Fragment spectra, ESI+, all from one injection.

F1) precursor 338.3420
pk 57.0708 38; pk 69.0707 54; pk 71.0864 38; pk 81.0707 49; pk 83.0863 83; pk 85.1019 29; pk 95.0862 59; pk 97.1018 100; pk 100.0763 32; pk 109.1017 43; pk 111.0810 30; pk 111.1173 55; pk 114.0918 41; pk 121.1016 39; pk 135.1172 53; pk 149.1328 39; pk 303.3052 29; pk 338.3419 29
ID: Composition C22H44NO+; not identified further. Likely class: Fatty Acyls. Estimated probability 1.00. RT = 5.6 min.
Peak formulas, by exact mass: 57.0708: C4H9+ | 69.0707: C5H9+ | 71.0864: C5H11+ | 81.0707: C6H9+ | 83.0863: C6H11+ | 85.1019: C6H13+ | 95.0862: C7H11+ | 97.1018: C7H13+ | 100.0763: C5H10NO+ | 109.1017: C8H13+ | 111.0810: C7H11O+ | 111.1173: C8H15+ | 114.0918: C6H12NO+ | 121.1016: C9H13+ | 135.1172: C10H15+ | 149.1328: C11H17+ | 303.3052: C22H39+ (loss of H2O + NH3) | 338.3419: C22H44NO+ (precursor)

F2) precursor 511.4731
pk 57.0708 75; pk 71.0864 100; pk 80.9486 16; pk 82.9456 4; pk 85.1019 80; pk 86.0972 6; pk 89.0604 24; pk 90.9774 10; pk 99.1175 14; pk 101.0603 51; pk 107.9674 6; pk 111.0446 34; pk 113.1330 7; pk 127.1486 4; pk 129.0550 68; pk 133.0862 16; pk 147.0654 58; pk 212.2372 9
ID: Composition C32H63O4+; not identified further. Estimated probability 0.92. RT = 5.7 min.
Peak formulas, by exact mass: 57.0708: C4H9+ | 71.0864: C5H11+ | 85.1019: C6H13+ | 99.1175: C7H15+ | 101.0603: C5H9O2+ | 111.0446: C6H7O2+ | 113.1330: C8H17+ | 129.0550: C6H9O3+ | 147.0654: C6H11O4+

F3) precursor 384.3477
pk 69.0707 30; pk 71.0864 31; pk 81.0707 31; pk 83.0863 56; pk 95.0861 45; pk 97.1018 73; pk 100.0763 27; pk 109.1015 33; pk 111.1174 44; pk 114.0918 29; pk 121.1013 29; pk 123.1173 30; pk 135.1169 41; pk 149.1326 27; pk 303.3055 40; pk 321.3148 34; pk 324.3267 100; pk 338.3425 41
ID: Composition C23H46NO3+; not identified further. Estimated probability 0.99. RT = 5.7 min.
Peak formulas, by exact mass: 69.0707: C5H9+ | 71.0864: C5H11+ | 81.0707: C6H9+ | 83.0863: C6H11+ | 95.0861: C7H11+ | 97.1018: C7H13+ | 100.0763: C5H10NO+ | 109.1015: C8H13+ | 111.1174: C8H15+ | 114.0918: C6H12NO+ | 121.1013: C9H13+ | 135.1169: C10H15+ | 149.1326: C11H17+ | 303.3055: C22H39+ (loss of CH7NO3) | 324.3267: C21H42NO+ (loss of C2H4O2) | 338.3425: C22H44NO+ (loss of CH2O2)

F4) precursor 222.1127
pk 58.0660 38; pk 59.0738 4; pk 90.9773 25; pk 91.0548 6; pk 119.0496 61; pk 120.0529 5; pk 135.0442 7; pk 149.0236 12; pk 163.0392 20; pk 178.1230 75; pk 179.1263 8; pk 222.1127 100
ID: Composition C12H16NO3+; not identified further. Estimated probability 1.00. RT = 5.8 min.
Peak formulas, by exact mass: 58.0660: C3H8N+ | 91.0548: C7H7+ | 119.0496: C8H7O+ | 135.0442: C8H7O2+ (loss of C4H9NO) | 149.0236: C8H5O3+ (loss of C4H11N) | 163.0392: C9H7O3+ (loss of C3H9N) | 178.1230: C11H16NO+ (loss of CO2) | 222.1127: C12H16NO3+ (precursor)
Candidates for C12H16NO3 [M]+, with the chance of each: C[N+](C)(C)CC(=O)c1ccc(C(=O)O)cc1 (in silico): 0.09 | C[N+](C)(C)C(C(=O)O)C(=O)c1ccccc1 (in silico): 0.07 | not listed: 0.84

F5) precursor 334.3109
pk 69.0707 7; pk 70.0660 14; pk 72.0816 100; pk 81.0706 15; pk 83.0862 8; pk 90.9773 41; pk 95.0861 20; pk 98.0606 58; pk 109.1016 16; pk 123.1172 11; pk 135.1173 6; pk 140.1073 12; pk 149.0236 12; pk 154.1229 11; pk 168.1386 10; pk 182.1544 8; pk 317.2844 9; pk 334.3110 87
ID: Composition C22H40NO+; not identified further. Likely class: Pyrrolidines. Estimated probability 0.96. RT = 5.8 min.
Peak formulas, by exact mass: 69.0707: C5H9+ | 70.0660: C4H8N+ | 72.0816: C4H10N+ | 81.0706: C6H9+ | 83.0862: C6H11+ | 95.0861: C7H11+ | 98.0606: C5H8NO+ | 109.1016: C8H13+ | 135.1173: C10H15+ | 140.1073: C8H14NO+ | 154.1229: C9H16NO+ | 168.1386: C10H18NO+ | 182.1544: C11H20NO+ | 317.2844: C22H37O+ (loss of NH3) | 334.3110: C22H40NO+ (precursor)

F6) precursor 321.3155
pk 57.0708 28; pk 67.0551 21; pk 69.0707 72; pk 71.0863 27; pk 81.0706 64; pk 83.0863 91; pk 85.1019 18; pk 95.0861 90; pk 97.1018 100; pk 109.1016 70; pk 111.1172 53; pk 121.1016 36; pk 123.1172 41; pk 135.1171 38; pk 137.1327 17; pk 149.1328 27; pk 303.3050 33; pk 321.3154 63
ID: Composition C22H41O+; not identified further. Likely class: Fatty Acyls. Estimated probability 1.00. RT = 5.8 min.
Peak formulas, by exact mass: 57.0708: C4H9+ | 67.0551: C5H7+ | 69.0707: C5H9+ | 71.0863: C5H11+ | 81.0706: C6H9+ | 83.0863: C6H11+ | 85.1019: C6H13+ | 95.0861: C7H11+ | 97.1018: C7H13+ | 109.1016: C8H13+ | 111.1172: C8H15+ | 121.1016: C9H13+ | 135.1171: C10H15+ | 137.1327: C10H17+ | 149.1328: C11H17+ | 303.3050: C22H39+ (loss of H2O) | 321.3154: C22H41O+ (precursor)

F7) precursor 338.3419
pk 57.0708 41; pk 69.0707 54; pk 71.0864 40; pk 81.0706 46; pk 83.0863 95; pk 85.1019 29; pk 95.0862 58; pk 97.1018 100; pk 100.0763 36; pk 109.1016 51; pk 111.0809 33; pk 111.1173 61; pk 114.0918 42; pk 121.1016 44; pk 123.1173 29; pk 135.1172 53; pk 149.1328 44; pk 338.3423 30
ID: Composition C22H44NO+; not identified further. Likely class: Fatty Acyls. Estimated probability 0.99. RT = 5.8 min.
Peak formulas, by exact mass: 57.0708: C4H9+ | 69.0707: C5H9+ | 71.0864: C5H11+ | 81.0706: C6H9+ | 83.0863: C6H11+ | 85.1019: C6H13+ | 95.0862: C7H11+ | 97.1018: C7H13+ | 100.0763: C5H10NO+ | 109.1016: C8H13+ | 111.0809: C7H11O+ | 111.1173: C8H15+ | 114.0918: C6H12NO+ | 121.1016: C9H13+ | 135.1172: C10H15+ | 149.1328: C11H17+ | 338.3423: C22H44NO+ (precursor)

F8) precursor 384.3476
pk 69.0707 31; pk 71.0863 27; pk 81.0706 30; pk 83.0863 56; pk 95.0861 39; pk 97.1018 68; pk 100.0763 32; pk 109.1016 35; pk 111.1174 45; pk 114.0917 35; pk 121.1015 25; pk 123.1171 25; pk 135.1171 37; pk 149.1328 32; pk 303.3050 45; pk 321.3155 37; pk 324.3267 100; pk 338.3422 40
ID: Composition C23H46NO3+; not identified further. Estimated probability 0.99. RT = 5.9 min.
Peak formulas, by exact mass: 69.0707: C5H9+ | 71.0863: C5H11+ | 81.0706: C6H9+ | 83.0863: C6H11+ | 95.0861: C7H11+ | 97.1018: C7H13+ | 100.0763: C5H10NO+ | 109.1016: C8H13+ | 111.1174: C8H15+ | 114.0917: C6H12NO+ | 121.1015: C9H13+ | 135.1171: C10H15+ | 149.1328: C11H17+ | 303.3050: C22H39+ (loss of CH7NO3) | 321.3155: C22H41O+ (loss of CH5NO2) | 324.3267: C21H42NO+ (loss of C2H4O2) | 338.3422: C22H44NO+ (loss of CH2O2)

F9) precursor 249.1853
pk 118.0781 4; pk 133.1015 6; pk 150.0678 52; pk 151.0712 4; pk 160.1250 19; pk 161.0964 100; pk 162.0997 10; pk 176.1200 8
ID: Composition C16H25O2+; not identified further. Estimated probability 0.96. RT = 5.9 min.
Peak formulas, by exact mass: 133.1015: C10H13+ | 150.0678: C9H10O2+• | 160.1250: C12H16+• | 161.0964: C11H13O+ (loss of C5H12O)

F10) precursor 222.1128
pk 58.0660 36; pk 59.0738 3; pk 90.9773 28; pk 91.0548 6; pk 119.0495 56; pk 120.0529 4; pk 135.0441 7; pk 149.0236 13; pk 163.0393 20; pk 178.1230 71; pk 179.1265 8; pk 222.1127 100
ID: Composition C12H16NO3+; not identified further. Estimated probability 1.00. RT = 5.9 min.
Peak formulas, by exact mass: 58.0660: C3H8N+ | 91.0548: C7H7+ | 119.0495: C8H7O+ | 135.0441: C8H7O2+ (loss of C4H9NO) | 149.0236: C8H5O3+ (loss of C4H11N) | 163.0393: C9H7O3+ (loss of C3H9N) | 178.1230: C11H16NO+ (loss of CO2) | 222.1127: C12H16NO3+ (precursor)
Candidates for C12H16NO3 [M]+, with the chance of each: C[N+](C)(C)CC(=O)c1ccc(C(=O)O)cc1 (in silico): 0.09 | C[N+](C)(C)C(C(=O)O)C(=O)c1ccccc1 (in silico): 0.07 | not listed: 0.84

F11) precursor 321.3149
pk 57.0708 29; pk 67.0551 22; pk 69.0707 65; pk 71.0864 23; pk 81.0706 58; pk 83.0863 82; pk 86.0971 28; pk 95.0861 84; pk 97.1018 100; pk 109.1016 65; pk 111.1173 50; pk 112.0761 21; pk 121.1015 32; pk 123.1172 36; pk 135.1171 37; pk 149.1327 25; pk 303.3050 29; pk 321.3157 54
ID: Formula only (level 4): ion C22H41O+; adduct uncertain. RT = 6.0 min.
Peak formulas, by exact mass: 57.0708: C4H9+ | 67.0551: C5H7+ | 69.0707: C5H9+ | 71.0864: C5H11+ | 81.0706: C6H9+ | 83.0863: C6H11+ | 95.0861: C7H11+ | 97.1018: C7H13+ | 109.1016: C8H13+ | 111.1173: C8H15+ | 121.1015: C9H13+ | 135.1171: C10H15+ | 149.1327: C11H17+ | 303.3050: C22H39+ (loss of H2O) | 321.3157: C22H41O+ (precursor)

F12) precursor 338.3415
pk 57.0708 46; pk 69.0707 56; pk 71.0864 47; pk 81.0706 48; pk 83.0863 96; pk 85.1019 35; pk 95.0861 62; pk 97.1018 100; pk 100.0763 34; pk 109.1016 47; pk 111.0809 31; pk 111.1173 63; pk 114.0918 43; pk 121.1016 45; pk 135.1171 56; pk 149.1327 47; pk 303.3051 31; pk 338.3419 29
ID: Composition C22H44NO+; not identified further. Likely class: Fatty Acyls. Estimated probability 0.98. RT = 6.0 min.
Peak formulas, by exact mass: 57.0708: C4H9+ | 69.0707: C5H9+ | 71.0864: C5H11+ | 81.0706: C6H9+ | 83.0863: C6H11+ | 85.1019: C6H13+ | 95.0861: C7H11+ | 97.1018: C7H13+ | 100.0763: C5H10NO+ | 109.1016: C8H13+ | 111.0809: C7H11O+ | 111.1173: C8H15+ | 114.0918: C6H12NO+ | 121.1016: C9H13+ | 135.1171: C10H15+ | 149.1327: C11H17+ | 303.3051: C22H39+ (loss of H2O + NH3) | 338.3419: C22H44NO+ (precursor)

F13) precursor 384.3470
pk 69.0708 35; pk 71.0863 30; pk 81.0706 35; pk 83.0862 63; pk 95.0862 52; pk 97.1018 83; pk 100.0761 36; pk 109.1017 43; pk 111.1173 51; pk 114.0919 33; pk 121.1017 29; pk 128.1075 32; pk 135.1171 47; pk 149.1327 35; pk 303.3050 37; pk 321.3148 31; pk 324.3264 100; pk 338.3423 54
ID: Composition C23H46NO3+; not identified further. Estimated probability 0.99. RT = 6.1 min.
Peak formulas, by exact mass: 69.0708: C5H9+ | 71.0863: C5H11+ | 81.0706: C6H9+ | 83.0862: C6H11+ | 95.0862: C7H11+ | 97.1018: C7H13+ | 100.0761: C5H10NO+ | 109.1017: C8H13+ | 111.1173: C8H15+ | 114.0919: C6H12NO+ | 121.1017: C9H13+ | 128.1075: C7H14NO+ | 135.1171: C10H15+ | 149.1327: C11H17+ | 303.3050: C22H39+ (loss of CH7NO3) | 324.3264: C21H42NO+ (loss of C2H4O2) | 338.3423: C22H44NO+ (loss of CH2O2)

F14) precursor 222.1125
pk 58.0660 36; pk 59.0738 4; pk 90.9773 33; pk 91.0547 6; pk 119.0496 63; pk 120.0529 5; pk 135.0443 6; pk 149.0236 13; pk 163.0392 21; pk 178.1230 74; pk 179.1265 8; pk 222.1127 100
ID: Composition C12H16NO3+; not identified further. Estimated probability 1.00. RT = 6.1 min.
Peak formulas, by exact mass: 58.0660: C3H8N+ | 91.0547: C7H7+ | 119.0496: C8H7O+ | 135.0443: C8H7O2+ (loss of C4H9NO) | 149.0236: C8H5O3+ (loss of C4H11N) | 163.0392: C9H7O3+ (loss of C3H9N) | 178.1230: C11H16NO+ (loss of CO2) | 222.1127: C12H16NO3+ (precursor)
Candidates for C12H16NO3 [M]+, with the chance of each: C[N+](C)(C)CC(=O)c1ccc(C(=O)O)cc1 (in silico): 0.09 | C[N+](C)(C)C(C(=O)O)C(=O)c1ccccc1 (in silico): 0.07 | not listed: 0.84

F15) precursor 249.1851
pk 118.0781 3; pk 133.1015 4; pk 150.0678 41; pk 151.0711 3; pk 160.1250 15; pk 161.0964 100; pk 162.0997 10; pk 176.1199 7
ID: Composition C16H25O2+; not identified further. Estimated probability 0.96. RT = 6.1 min.
Peak formulas, by exact mass: 133.1015: C10H13+ | 150.0678: C9H10O2+• | 160.1250: C12H16+• | 161.0964: C11H13O+ (loss of C5H12O)

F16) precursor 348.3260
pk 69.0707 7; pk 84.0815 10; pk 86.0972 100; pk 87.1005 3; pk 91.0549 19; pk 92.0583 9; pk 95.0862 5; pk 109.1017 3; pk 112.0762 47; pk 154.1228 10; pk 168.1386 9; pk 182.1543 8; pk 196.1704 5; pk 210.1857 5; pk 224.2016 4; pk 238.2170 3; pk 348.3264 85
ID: Composition C23H42NO+; not identified further. Likely class: Piperidines. Estimated probability 1.00. RT = 6.1 min.
Peak formulas, by exact mass: 69.0707: C5H9+ | 84.0815: C5H10N+ | 86.0972: C5H12N+ | 91.0549: C7H7+ | 95.0862: C7H11+ | 112.0762: C6H10NO+ | 154.1228: C9H16NO+ | 168.1386: C10H18NO+ | 182.1543: C11H20NO+ | 196.1704: C12H22NO+ | 210.1857: C13H24NO+ | 348.3264: C23H42NO+ (precursor)

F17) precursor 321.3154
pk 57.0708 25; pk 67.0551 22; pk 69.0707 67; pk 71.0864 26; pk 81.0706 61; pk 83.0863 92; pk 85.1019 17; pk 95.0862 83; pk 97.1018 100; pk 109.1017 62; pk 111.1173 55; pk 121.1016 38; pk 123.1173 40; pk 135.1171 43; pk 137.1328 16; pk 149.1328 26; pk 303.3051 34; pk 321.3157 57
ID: Composition C22H41O+; not identified further. Likely class: Fatty Acyls. Estimated probability 1.00. RT = 6.2 min.
Peak formulas, by exact mass: 57.0708: C4H9+ | 67.0551: C5H7+ | 69.0707: C5H9+ | 71.0864: C5H11+ | 81.0706: C6H9+ | 83.0863: C6H11+ | 85.1019: C6H13+ | 95.0862: C7H11+ | 97.1018: C7H13+ | 109.1017: C8H13+ | 111.1173: C8H15+ | 121.1016: C9H13+ | 135.1171: C10H15+ | 137.1328: C10H17+ | 149.1328: C11H17+ | 303.3051: C22H39+ (loss of H2O) | 321.3157: C22H41O+ (precursor)

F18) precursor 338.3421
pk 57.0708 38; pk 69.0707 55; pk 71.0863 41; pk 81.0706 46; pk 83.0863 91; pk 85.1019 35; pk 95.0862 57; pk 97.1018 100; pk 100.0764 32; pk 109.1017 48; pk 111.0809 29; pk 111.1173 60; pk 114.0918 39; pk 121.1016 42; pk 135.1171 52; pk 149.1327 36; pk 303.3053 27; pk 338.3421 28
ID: Composition C22H44NO+; not identified further. Likely class: Fatty Acyls. Estimated probability 0.99. RT = 6.2 min.
Peak formulas, by exact mass: 57.0708: C4H9+ | 69.0707: C5H9+ | 71.0863: C5H11+ | 81.0706: C6H9+ | 83.0863: C6H11+ | 85.1019: C6H13+ | 95.0862: C7H11+ | 97.1018: C7H13+ | 100.0764: C5H10NO+ | 109.1017: C8H13+ | 111.0809: C7H11O+ | 111.1173: C8H15+ | 114.0918: C6H12NO+ | 121.1016: C9H13+ | 135.1171: C10H15+ | 149.1327: C11H17+ | 303.3053: C22H39+ (loss of H2O + NH3) | 338.3421: C22H44NO+ (precursor)

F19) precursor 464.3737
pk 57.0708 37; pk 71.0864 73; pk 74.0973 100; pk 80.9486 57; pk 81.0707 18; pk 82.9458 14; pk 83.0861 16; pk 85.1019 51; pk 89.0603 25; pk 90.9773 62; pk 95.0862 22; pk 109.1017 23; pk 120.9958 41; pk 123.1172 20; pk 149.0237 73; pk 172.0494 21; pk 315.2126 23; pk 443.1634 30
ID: Composition C28H50NO4+; not identified further. Estimated probability 0.94. RT = 6.2 min.
Peak formulas, by exact mass: 57.0708: C4H9+ | 71.0864: C5H11+ | 81.0707: C6H9+ | 83.0861: C6H11+ | 85.1019: C6H13+ | 95.0862: C7H11+ | 109.1017: C8H13+ | 149.0237: C8H5O3+

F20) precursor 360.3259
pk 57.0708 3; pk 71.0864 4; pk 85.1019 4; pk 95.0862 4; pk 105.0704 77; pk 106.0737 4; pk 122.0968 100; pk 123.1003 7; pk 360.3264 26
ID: C24H42NO+; most likely C24H41NO as [M+H]+. No structure assigned. Likely class: Fatty Acyls. Estimated probability 0.98. RT = 6.2 min.
Peak formulas, by exact mass: 71.0864: C5H11+ | 105.0704: C8H9+ | 122.0968: C8H12N+ | 360.3264: C24H42NO+ (precursor)
Candidates for C24H41NO [M+H]+, with the chance of each: C16 0 N-Acyl 2-phenylethylamine, CCCCCCCCCCCCCCCC(=O)NCCc1ccccc1: 0.30 | not listed: 0.70

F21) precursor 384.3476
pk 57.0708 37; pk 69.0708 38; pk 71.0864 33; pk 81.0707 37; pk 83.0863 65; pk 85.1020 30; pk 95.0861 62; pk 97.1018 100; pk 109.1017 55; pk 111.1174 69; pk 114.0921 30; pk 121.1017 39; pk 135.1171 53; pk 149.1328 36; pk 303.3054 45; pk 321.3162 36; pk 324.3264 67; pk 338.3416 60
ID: C23H46NO3+; most likely C23H45NO3 as [M+H]+. No structure assigned. Estimated probability 0.97. RT = 6.2 min.
Peak formulas, by exact mass: 57.0708: C4H9+ | 69.0708: C5H9+ | 71.0864: C5H11+ | 81.0707: C6H9+ | 83.0863: C6H11+ | 85.1020: C6H13+ | 95.0861: C7H11+ | 97.1018: C7H13+ | 109.1017: C8H13+ | 111.1174: C8H15+ | 114.0921: C6H12NO+ | 121.1017: C9H13+ | 135.1171: C10H15+ | 149.1328: C11H17+ | 303.3054: C22H39+ (loss of CH7NO3) | 321.3162: C22H41O+ (loss of CH5NO2) | 324.3264: C21H42NO+ (loss of C2H4O2)

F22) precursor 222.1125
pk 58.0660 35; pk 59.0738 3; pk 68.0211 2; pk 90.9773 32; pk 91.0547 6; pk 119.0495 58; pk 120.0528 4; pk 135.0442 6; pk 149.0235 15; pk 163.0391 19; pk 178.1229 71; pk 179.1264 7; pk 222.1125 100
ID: Composition C12H16NO3+; not identified further. Estimated probability 1.00. RT = 6.3 min.
Peak formulas, by exact mass: 58.0660: C3H8N+ | 91.0547: C7H7+ | 119.0495: C8H7O+ | 135.0442: C8H7O2+ (loss of C4H9NO) | 149.0235: C8H5O3+ (loss of C4H11N) | 163.0391: C9H7O3+ (loss of C3H9N) | 178.1229: C11H16NO+ (loss of CO2) | 222.1125: C12H16NO3+ (precursor)
Candidates for C12H16NO3 [M]+, with the chance of each: C[N+](C)(C)CC(=O)c1ccc(C(=O)O)cc1 (in silico): 0.09 | C[N+](C)(C)C(C(=O)O)C(=O)c1ccccc1 (in silico): 0.07 | not listed: 0.84

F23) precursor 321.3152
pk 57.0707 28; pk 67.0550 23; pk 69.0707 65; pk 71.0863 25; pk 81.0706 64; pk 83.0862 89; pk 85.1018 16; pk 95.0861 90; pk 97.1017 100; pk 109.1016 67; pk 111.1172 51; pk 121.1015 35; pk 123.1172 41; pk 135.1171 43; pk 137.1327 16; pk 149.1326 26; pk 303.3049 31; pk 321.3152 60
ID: Composition C22H41O+; not identified further. Likely class: Fatty Acyls. Estimated probability 1.00. RT = 6.4 min.
Peak formulas, by exact mass: 57.0707: C4H9+ | 67.0550: C5H7+ | 69.0707: C5H9+ | 71.0863: C5H11+ | 81.0706: C6H9+ | 83.0862: C6H11+ | 85.1018: C6H13+ | 95.0861: C7H11+ | 97.1017: C7H13+ | 109.1016: C8H13+ | 111.1172: C8H15+ | 121.1015: C9H13+ | 135.1171: C10H15+ | 137.1327: C10H17+ | 149.1326: C11H17+ | 303.3049: C22H39+ (loss of H2O) | 321.3152: C22H41O+ (precursor)

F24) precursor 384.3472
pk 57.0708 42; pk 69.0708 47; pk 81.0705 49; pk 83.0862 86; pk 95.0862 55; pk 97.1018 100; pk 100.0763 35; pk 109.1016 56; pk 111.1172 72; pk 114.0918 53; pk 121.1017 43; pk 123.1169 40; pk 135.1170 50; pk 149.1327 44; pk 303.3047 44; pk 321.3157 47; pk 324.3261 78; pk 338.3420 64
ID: C23H46NO3+; most likely C23H45NO3 as [M+H]+. No structure assigned. Estimated probability 0.97. RT = 6.4 min.
Peak formulas, by exact mass: 57.0708: C4H9+ | 69.0708: C5H9+ | 81.0705: C6H9+ | 83.0862: C6H11+ | 95.0862: C7H11+ | 97.1018: C7H13+ | 100.0763: C5H10NO+ | 109.1016: C8H13+ | 111.1172: C8H15+ | 114.0918: C6H12NO+ | 121.1017: C9H13+ | 135.1170: C10H15+ | 149.1327: C11H17+ | 303.3047: C22H39+ (loss of CH7NO3) | 321.3157: C22H41O+ (loss of CH5NO2) | 324.3261: C21H42NO+ (loss of C2H4O2) | 338.3420: C22H44NO+ (loss of CH2O2)

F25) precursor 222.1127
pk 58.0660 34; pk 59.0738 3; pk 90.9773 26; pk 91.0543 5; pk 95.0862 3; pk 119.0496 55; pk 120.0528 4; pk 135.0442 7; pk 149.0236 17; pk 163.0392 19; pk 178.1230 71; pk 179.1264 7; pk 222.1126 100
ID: Composition C12H16NO3+; not identified further. Estimated probability 1.00. RT = 6.5 min.
Peak formulas, by exact mass: 58.0660: C3H8N+ | 91.0543: C7H7+ | 119.0496: C8H7O+ | 135.0442: C8H7O2+ (loss of C4H9NO) | 149.0236: C8H5O3+ (loss of C4H11N) | 163.0392: C9H7O3+ (loss of C3H9N) | 178.1230: C11H16NO+ (loss of CO2) | 222.1126: C12H16NO3+ (precursor)
Candidates for C12H16NO3 [M]+, with the chance of each: C[N+](C)(C)CC(=O)c1ccc(C(=O)O)cc1 (in silico): 0.09 | C[N+](C)(C)C(C(=O)O)C(=O)c1ccccc1 (in silico): 0.07 | not listed: 0.84

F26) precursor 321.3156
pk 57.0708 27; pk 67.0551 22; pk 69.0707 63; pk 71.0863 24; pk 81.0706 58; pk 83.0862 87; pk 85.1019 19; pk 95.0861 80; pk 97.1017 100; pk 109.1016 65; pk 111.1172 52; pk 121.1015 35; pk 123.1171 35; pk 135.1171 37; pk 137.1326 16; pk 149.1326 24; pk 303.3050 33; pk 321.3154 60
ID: Composition C22H41O+; not identified further. Likely class: Fatty Acyls. Estimated probability 1.00. RT = 6.5 min.
Peak formulas, by exact mass: 57.0708: C4H9+ | 67.0551: C5H7+ | 69.0707: C5H9+ | 71.0863: C5H11+ | 81.0706: C6H9+ | 83.0862: C6H11+ | 85.1019: C6H13+ | 95.0861: C7H11+ | 97.1017: C7H13+ | 109.1016: C8H13+ | 111.1172: C8H15+ | 121.1015: C9H13+ | 135.1171: C10H15+ | 137.1326: C10H17+ | 149.1326: C11H17+ | 303.3050: C22H39+ (loss of H2O) | 321.3154: C22H41O+ (precursor)

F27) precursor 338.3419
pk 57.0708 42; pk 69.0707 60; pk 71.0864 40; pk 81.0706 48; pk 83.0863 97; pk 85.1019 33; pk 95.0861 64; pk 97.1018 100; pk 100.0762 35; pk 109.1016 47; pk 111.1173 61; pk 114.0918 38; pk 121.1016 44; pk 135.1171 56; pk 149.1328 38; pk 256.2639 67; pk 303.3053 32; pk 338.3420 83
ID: Composition C22H44NO+; not identified further. Estimated probability 1.00. RT = 6.6 min.
Peak formulas, by exact mass: 57.0708: C4H9+ | 69.0707: C5H9+ | 71.0864: C5H11+ | 81.0706: C6H9+ | 83.0863: C6H11+ | 85.1019: C6H13+ | 95.0861: C7H11+ | 97.1018: C7H13+ | 100.0762: C5H10NO+ | 109.1016: C8H13+ | 111.1173: C8H15+ | 114.0918: C6H12NO+ | 121.1016: C9H13+ | 135.1171: C10H15+ | 149.1328: C11H17+ | 256.2639: C16H34NO+ (loss of C6H10) | 303.3053: C22H39+ (loss of H2O + NH3) | 338.3420: C22H44NO+ (precursor)

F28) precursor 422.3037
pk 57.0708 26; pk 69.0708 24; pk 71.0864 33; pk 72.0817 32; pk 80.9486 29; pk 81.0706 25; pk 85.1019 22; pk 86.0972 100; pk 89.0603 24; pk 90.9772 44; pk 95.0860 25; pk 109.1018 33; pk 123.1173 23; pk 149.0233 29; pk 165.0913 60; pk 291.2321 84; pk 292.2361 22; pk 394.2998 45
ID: Composition C23H45KNO3+; not identified further. This ion alone may not settle the call. Estimated probability 0.91. RT = 6.6 min.
Peak formulas, by exact mass: 57.0708: C4H9+ | 69.0708: C5H9+ | 71.0864: C5H11+ | 72.0817: C4H10N+ | 81.0706: C6H9+ | 85.1019: C6H13+ | 86.0972: C5H12N+ | 95.0860: C7H11+ | 109.1018: C8H13+ | 165.0913: C10H13O2+

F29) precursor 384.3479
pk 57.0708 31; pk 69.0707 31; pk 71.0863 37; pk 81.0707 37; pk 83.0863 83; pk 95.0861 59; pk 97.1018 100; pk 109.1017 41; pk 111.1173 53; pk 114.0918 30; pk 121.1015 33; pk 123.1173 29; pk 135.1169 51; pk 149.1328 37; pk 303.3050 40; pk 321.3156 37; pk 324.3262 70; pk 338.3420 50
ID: Composition C23H46NO3+; not identified further. Estimated probability 0.99. RT = 6.6 min.
Peak formulas, by exact mass: 57.0708: C4H9+ | 69.0707: C5H9+ | 71.0863: C5H11+ | 81.0707: C6H9+ | 83.0863: C6H11+ | 95.0861: C7H11+ | 97.1018: C7H13+ | 109.1017: C8H13+ | 111.1173: C8H15+ | 114.0918: C6H12NO+ | 121.1015: C9H13+ | 135.1169: C10H15+ | 149.1328: C11H17+ | 303.3050: C22H39+ (loss of CH7NO3) | 321.3156: C22H41O+ (loss of CH5NO2) | 324.3262: C21H42NO+ (loss of C2H4O2) | 338.3420: C22H44NO+ (loss of CH2O2)

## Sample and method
Instrument: Q Exactive Plus
Run details: run type: pooled QC
Study: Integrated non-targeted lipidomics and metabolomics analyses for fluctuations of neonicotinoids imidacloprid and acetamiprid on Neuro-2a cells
